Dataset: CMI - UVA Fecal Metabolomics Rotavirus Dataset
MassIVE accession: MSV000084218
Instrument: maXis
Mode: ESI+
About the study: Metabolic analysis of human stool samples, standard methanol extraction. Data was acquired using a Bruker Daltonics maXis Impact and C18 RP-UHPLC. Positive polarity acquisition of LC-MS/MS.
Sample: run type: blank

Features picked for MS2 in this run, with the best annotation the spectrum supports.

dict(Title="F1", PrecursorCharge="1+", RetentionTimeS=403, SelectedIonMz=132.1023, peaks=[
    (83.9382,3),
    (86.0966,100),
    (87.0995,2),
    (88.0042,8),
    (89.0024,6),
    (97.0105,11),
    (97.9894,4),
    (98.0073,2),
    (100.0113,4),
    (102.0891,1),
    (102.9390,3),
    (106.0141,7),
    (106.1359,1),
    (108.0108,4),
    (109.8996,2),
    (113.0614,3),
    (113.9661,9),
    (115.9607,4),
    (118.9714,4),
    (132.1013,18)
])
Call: Likely formula C6H13NO2 ([M+H]+, ion C6H14NO2+). Confidence 0.96.
Possible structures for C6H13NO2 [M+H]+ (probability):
  Leucine, CC(C)CC(N)C(=O)O 13%
  Isoleucine, CCC(C)C(N)C(=O)O 6%
  Norleucine, CCCCC(N)C(=O)O 4%
  none of these 77%

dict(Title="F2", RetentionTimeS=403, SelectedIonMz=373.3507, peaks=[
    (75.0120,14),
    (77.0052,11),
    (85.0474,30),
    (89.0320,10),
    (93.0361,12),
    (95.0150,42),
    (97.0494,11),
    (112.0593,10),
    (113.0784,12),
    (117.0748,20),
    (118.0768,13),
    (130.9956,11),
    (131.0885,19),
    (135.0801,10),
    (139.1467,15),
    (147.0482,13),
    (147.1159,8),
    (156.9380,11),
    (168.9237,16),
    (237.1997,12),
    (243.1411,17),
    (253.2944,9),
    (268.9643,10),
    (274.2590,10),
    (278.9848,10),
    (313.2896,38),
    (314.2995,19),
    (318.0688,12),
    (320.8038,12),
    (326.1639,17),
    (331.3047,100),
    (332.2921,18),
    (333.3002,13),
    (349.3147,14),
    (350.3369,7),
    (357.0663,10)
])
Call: No confident match or formula.

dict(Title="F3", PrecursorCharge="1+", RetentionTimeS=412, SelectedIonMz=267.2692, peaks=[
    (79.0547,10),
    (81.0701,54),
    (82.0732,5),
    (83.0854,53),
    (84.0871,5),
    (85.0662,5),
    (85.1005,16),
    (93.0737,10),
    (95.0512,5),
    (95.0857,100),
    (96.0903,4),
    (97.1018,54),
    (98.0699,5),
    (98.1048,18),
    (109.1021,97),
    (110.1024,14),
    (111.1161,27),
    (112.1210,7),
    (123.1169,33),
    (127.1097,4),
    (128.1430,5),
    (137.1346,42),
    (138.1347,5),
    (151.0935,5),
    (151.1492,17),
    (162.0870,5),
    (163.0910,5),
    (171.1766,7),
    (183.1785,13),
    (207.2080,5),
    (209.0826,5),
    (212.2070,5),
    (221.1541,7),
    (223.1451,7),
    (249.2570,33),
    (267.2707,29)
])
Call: Composition C18H35O+; not identified further. Confidence 1.00.

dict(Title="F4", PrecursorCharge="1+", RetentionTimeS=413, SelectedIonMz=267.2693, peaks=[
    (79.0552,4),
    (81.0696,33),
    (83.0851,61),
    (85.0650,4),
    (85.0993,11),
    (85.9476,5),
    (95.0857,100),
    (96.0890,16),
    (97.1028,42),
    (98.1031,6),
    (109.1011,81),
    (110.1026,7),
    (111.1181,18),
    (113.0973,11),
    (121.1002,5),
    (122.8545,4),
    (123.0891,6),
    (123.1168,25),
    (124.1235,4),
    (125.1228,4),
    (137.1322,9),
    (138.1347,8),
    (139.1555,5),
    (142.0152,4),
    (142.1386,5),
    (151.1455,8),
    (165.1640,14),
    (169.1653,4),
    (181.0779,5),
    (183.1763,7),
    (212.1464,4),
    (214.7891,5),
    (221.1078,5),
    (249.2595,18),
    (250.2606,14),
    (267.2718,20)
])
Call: Composition C18H35O+; not identified further. Confidence 1.00.

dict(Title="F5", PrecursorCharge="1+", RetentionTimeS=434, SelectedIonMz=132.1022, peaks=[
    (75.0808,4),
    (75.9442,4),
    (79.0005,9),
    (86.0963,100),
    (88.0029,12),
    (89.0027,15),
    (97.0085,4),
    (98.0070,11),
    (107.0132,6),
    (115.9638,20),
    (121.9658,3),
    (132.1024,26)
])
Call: Likely formula C6H13NO2 ([M+H]+, ion C6H14NO2+). Confidence 0.98.
Possible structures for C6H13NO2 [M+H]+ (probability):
  Leucine, CC(C)CC(N)C(=O)O 13%
  Isoleucine, CCC(C)C(N)C(=O)O 6%
  Norleucine, CCCCC(N)C(=O)O 4%
  none of these 77%

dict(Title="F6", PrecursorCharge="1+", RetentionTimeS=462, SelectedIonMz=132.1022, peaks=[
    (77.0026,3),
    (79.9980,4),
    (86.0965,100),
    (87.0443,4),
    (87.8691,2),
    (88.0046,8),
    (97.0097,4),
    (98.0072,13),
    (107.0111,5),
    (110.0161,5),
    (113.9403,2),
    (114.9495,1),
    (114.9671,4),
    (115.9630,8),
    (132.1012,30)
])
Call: Likely formula C6H13NO2 ([M+H]+, ion C6H14NO2+). Confidence 0.96.
Possible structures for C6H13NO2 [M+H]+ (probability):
  Leucine, CC(C)CC(N)C(=O)O 13%
  Isoleucine, CCC(C)C(N)C(=O)O 6%
  Norleucine, CCCCC(N)C(=O)O 4%
  none of these 77%

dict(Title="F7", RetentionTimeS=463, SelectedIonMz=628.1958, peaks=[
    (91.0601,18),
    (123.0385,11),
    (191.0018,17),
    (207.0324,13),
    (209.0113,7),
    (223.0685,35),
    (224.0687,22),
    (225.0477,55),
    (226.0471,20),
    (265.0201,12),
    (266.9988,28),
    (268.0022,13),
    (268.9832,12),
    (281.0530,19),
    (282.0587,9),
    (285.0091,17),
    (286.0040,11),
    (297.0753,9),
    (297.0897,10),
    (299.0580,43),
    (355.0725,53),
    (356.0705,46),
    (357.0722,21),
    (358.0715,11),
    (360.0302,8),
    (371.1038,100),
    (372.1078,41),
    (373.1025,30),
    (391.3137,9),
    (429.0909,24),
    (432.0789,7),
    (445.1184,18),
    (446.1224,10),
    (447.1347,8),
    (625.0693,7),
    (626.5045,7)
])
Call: Not annotated.

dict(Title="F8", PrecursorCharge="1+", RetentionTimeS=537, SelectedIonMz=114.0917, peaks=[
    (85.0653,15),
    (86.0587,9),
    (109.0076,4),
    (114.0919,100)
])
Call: Composition C6H12NO+; not identified further. Confidence 0.99.

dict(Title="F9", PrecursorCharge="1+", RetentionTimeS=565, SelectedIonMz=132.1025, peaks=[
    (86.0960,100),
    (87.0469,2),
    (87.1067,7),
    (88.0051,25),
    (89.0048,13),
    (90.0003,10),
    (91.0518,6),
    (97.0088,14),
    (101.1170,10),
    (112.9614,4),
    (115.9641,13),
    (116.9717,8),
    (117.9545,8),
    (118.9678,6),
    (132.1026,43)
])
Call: Likely formula C6H13NO2 ([M+H]+, ion C6H14NO2+). Class: Carboxylic acids and derivatives. Confidence 0.96.
Possible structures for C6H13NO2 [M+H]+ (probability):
  Leucine, CC(C)CC(N)C(=O)O 13%
  Isoleucine, CCC(C)C(N)C(=O)O 6%
  Norleucine, CCCCC(N)C(=O)O 4%
  none of these 77%

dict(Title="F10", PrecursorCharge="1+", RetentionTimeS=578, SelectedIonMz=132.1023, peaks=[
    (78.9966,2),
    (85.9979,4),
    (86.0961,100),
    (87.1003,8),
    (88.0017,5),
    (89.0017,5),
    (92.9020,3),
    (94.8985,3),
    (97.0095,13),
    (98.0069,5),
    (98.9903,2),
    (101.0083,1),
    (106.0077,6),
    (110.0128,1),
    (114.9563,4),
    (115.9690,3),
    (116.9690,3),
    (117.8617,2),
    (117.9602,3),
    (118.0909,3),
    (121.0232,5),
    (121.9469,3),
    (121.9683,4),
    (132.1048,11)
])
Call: Likely formula C6H13NO2 ([M+H]+, ion C6H14NO2+). Confidence 0.96.
Possible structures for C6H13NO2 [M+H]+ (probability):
  Leucine, CC(C)CC(N)C(=O)O 13%
  Isoleucine, CCC(C)C(N)C(=O)O 6%
  Norleucine, CCCCC(N)C(=O)O 4%
  none of these 77%

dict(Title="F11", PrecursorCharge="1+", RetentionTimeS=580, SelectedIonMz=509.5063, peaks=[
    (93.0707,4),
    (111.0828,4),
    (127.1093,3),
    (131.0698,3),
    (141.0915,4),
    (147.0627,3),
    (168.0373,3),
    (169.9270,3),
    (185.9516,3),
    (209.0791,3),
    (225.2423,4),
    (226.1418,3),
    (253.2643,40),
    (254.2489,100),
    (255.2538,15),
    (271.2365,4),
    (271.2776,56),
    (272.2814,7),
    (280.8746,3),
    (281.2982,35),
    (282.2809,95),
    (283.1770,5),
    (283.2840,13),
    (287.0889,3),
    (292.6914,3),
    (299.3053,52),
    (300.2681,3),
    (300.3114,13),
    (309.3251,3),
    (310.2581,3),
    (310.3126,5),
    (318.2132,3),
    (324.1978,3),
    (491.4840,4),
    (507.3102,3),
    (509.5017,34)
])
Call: Likely formula C32H64N2O2 ([M+H]+, ion C32H65N2O2+). Class: Fatty Acyls. Confidence 0.91.
Possible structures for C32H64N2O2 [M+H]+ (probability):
  N-[2-(tetradecanoylamino)ethyl]hexadecanamide, CCCCCCCCCCCCCCCC(=O)NCCNC(=O)CCCCCCCCCCCCC 50%
  none of these 50%

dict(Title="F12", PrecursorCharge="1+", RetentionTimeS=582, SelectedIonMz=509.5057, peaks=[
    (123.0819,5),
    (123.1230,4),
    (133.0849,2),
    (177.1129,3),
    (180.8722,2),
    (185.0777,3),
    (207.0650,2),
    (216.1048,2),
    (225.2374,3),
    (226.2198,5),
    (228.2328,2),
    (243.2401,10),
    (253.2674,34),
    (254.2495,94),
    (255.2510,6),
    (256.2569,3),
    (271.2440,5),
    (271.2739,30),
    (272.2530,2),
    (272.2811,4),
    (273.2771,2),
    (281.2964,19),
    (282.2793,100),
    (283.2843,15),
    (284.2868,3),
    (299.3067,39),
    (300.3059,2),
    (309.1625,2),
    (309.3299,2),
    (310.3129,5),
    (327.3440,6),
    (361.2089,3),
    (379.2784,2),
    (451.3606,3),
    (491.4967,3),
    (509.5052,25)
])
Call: Likely formula C32H64N2O2 ([M+H]+, ion C32H65N2O2+). Class: Fatty Acyls. Confidence 0.93.
Possible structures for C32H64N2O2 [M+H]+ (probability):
  N-[2-(tetradecanoylamino)ethyl]hexadecanamide, CCCCCCCCCCCCCCCC(=O)NCCNC(=O)CCCCCCCCCCCCC 50%
  none of these 50%

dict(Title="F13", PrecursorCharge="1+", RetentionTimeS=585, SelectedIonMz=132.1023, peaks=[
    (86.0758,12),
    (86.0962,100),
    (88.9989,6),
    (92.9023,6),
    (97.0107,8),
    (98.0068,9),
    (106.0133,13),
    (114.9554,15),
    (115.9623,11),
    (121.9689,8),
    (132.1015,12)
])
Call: Likely formula C6H13NO2 ([M+H]+, ion C6H14NO2+). Confidence 0.96.
Possible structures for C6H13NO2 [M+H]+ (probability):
  Leucine, CC(C)CC(N)C(=O)O 45%
  Isoleucine, CCC(C)C(N)C(=O)O 4%
  none of these 51%

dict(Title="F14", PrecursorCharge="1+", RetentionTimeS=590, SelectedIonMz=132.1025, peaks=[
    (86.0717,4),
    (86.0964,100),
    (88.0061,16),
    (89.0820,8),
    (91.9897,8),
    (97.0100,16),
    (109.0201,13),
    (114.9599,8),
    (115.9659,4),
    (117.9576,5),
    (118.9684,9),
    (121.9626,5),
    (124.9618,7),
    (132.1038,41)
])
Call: Likely formula C6H13NO2 ([M+H]+, ion C6H14NO2+). Class: Carboxylic acids and derivatives. Confidence 0.95.
Possible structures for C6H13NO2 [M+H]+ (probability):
  Leucine, CC(C)CC(N)C(=O)O 28%
  Isoleucine, CCC(C)C(N)C(=O)O 12%
  none of these 60%

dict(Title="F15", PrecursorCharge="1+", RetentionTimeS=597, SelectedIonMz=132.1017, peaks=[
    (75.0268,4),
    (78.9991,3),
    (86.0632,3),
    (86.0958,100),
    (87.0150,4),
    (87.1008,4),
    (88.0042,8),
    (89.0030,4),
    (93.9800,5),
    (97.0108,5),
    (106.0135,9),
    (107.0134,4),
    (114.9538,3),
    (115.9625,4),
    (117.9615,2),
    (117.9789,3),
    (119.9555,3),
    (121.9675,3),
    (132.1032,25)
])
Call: Likely formula C6H13NO2 ([M+H]+, ion C6H14NO2+). Confidence 0.95.
Possible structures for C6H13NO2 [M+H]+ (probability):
  Leucine, CC(C)CC(N)C(=O)O 13%
  Isoleucine, CCC(C)C(N)C(=O)O 6%
  Norleucine, CCCCC(N)C(=O)O 4%
  none of these 77%
